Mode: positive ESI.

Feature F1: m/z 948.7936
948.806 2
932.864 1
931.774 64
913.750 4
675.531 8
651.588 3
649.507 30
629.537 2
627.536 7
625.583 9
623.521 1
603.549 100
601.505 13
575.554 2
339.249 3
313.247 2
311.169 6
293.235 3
The ion is C61H106NO6+. Likely class: Glycerolipids. (p = 0.99). Retention time: 66.6 min.
Fragment ions: 948.806: C61H106NO6+ precursor | 931.774: C61H103O6+ (NH3 lost) | 675.531: C45H71O4+ | 627.536: C41H71O4+ | 625.583: C43H77O2+

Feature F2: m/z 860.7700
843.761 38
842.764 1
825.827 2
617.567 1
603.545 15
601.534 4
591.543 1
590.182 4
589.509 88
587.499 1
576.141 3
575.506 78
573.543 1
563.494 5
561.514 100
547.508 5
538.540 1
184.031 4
The ion is C54H102NO6+. (p = 0.97). Retention time: 66.8 min.
Fragment ions: 575.506: C37H67O4+ | 547.508: C36H67O3+

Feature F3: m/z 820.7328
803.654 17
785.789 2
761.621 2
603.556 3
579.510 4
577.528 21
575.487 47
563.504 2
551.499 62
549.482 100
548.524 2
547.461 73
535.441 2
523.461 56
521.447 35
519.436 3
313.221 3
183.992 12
The ion is C51H98NO6+. (p = 0.99). Retention time: 67.0 min.
Fragment ions: 551.499: C35H67O4+ | 549.482: C35H65O4+

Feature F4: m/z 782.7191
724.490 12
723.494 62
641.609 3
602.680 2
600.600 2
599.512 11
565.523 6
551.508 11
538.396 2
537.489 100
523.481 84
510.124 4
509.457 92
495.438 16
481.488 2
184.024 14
[M+NH4]+ of TG 45:0, C48H92O6 (rule-based lipid annotation). Only the total of carbons and double bonds is known. Retention time: 67.3 min.
Fragment ions: 565.523: C36H69O4+ | 537.489: C34H65O4+ | 509.457: C32H61O4+ | 495.438: C31H59O4+

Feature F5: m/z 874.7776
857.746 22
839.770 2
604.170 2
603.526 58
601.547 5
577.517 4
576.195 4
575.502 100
The ion is C55H104NO6+. Likely class: Glycerolipids. (p = 1.00). Retention time: 67.6 min.
Fragment ions: 603.526: C39H71O4+ | 601.547: C40H73O3+ | 577.517: C37H69O4+ | 575.502: C37H67O4+

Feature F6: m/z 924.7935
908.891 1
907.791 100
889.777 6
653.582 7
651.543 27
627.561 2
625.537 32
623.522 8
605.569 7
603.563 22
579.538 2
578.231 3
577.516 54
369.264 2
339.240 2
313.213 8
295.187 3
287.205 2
The ion is C59H106NO6+. (p = 0.99). Retention time: 67.7 min.
Fragment ions: 653.582: C44H77O3+ | 625.537: C38H73O6+ | 623.522: C38H71O6+ | 603.563: C40H75O3+ | 577.516: C37H69O4+ | 313.213: C21H29O2+

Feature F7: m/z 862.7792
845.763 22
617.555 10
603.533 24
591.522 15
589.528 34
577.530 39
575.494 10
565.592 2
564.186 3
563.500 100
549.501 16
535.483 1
The ion is C54H104NO6+. (p = 1.00). Retention time: 68.1 min.
Fragment ions: 845.763: C54H101O6+ (NH3 lost) | 603.533: C39H71O4+ | 563.500: C36H67O4+

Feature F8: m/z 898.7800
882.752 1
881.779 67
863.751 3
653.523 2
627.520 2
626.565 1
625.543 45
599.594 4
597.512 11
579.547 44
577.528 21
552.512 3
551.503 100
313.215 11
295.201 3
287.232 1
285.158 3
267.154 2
The ion is C57H104NO6+. Likely class: Glycerolipids. (p = 0.93). Retention time: 68.1 min.
Fragment ions: 625.543: C38H73O6+ | 599.594: C38H79O4+ | 597.512: C36H69O6+ | 579.547: C41H71O+ | 577.528: C41H69O+ | 551.503: C35H67O4+ | 313.215: C21H29O2+

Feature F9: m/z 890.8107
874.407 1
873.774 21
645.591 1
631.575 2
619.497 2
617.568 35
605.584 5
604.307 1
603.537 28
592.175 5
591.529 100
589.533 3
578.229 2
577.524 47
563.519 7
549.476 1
The ion is C56H108NO6+. (p = 1.00). Retention time: 69.4 min.
Fragment ions: 617.568: C37H77O6+ | 605.584: C40H77O3+ | 603.537: C39H71O4+ | 591.529: C38H71O4+

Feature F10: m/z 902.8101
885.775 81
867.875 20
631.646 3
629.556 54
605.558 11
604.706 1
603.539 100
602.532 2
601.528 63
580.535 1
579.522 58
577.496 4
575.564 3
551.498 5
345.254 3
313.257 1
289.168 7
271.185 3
The ion is C57H108NO6+. (p = 1.00). Retention time: 69.9 min.
Fragment ions: 551.498: C35H67O4+

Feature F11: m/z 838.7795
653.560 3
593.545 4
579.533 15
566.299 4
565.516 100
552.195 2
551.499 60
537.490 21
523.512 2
Level 3: TG 49:0 | C52H100O6 | [M+NH4]+. Sum composition; the individual chains are not resolved. Retention time: 70.5 min.
Fragment ions: 579.533: C37H71O4+ | 565.516: C36H69O4+ | 551.499: C35H67O4+ | 537.490: C34H65O4+

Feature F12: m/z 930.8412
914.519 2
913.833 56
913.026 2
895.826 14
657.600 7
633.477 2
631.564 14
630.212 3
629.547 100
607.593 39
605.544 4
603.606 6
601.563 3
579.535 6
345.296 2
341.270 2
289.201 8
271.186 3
The ion is C59H112NO6+. (p = 0.99). Retention time: 70.9 min.
Fragment ions: 657.600: C40H81O6+ | 631.564: C41H75O4+ | 629.547: C41H73O4+ | 607.593: C40H79O3+ | 603.606: C41H79O2+ | 579.535: C37H71O4+ | 289.201: C15H29O5+

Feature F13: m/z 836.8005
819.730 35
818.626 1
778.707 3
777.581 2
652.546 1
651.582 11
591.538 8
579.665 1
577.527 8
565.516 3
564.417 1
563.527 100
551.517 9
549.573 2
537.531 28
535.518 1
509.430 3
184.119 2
The ion is C53H106NO5+. Likely class: Glycerolipids. (p = 0.97). Retention time: 71.1 min.

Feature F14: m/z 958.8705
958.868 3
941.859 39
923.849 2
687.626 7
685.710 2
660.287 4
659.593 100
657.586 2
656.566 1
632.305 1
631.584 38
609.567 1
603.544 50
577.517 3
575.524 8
The ion is C61H116NO6+. Likely class: Glycerolipids. (p = 1.00). Retention time: 71.2 min.
Fragment ions: 958.868: C61H116NO6+ precursor | 941.859: C61H113O6+ (NH3 lost) | 687.626: C45H83O4+ | 659.593: C43H79O4+ | 631.584: C38H79O6+ | 575.524: C34H71O6+

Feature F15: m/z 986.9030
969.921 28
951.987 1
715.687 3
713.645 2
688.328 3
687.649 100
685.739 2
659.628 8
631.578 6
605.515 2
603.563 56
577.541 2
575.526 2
Tentative composition C63H120NO6+. Retention time: 72.3 min.
Fragment ions: 687.649: C42H87O6+ | 659.628: C44H83O3+ | 631.578: C38H79O6+ | 603.563: C40H75O3+

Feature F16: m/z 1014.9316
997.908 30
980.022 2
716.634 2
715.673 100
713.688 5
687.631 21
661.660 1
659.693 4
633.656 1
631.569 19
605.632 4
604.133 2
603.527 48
Tentative composition C65H124NO6+. Retention time: 73.5 min.
Fragment ions: 997.908: C65H121O6+ (NH3 lost) | 715.673: C44H91O6+ | 687.631: C45H83O4+ | 631.569: C41H75O4+ | 603.527: C39H71O4+

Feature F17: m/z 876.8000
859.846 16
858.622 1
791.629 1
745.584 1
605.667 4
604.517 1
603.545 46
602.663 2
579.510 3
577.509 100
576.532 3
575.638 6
The ion is C55H106NO6+. (p = 0.99). Retention time: 87.8 min.

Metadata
Organism: Homo sapiens
Mass spectrometer: LTQ Orbitrap Velos
Preparation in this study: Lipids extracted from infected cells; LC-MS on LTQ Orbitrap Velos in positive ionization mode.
Study design: Lipidomics of human 2B4 cells mock-infected or infected with icSARS-CoV or the icSARS-CoV delta ORF6 mutant at MOI 5. Cells were harvested over a time course from 0 to 72 h post-infection, with replicates per group.
This injection: strain: 2B4; time: 72 h post-infection; treatment: icSARS-CoV delta ORF6 mutant infection; dose: MOI 5; method: lipidomics, positive ionization, LTQ Orbitrap Velos; material: cells
Dataset: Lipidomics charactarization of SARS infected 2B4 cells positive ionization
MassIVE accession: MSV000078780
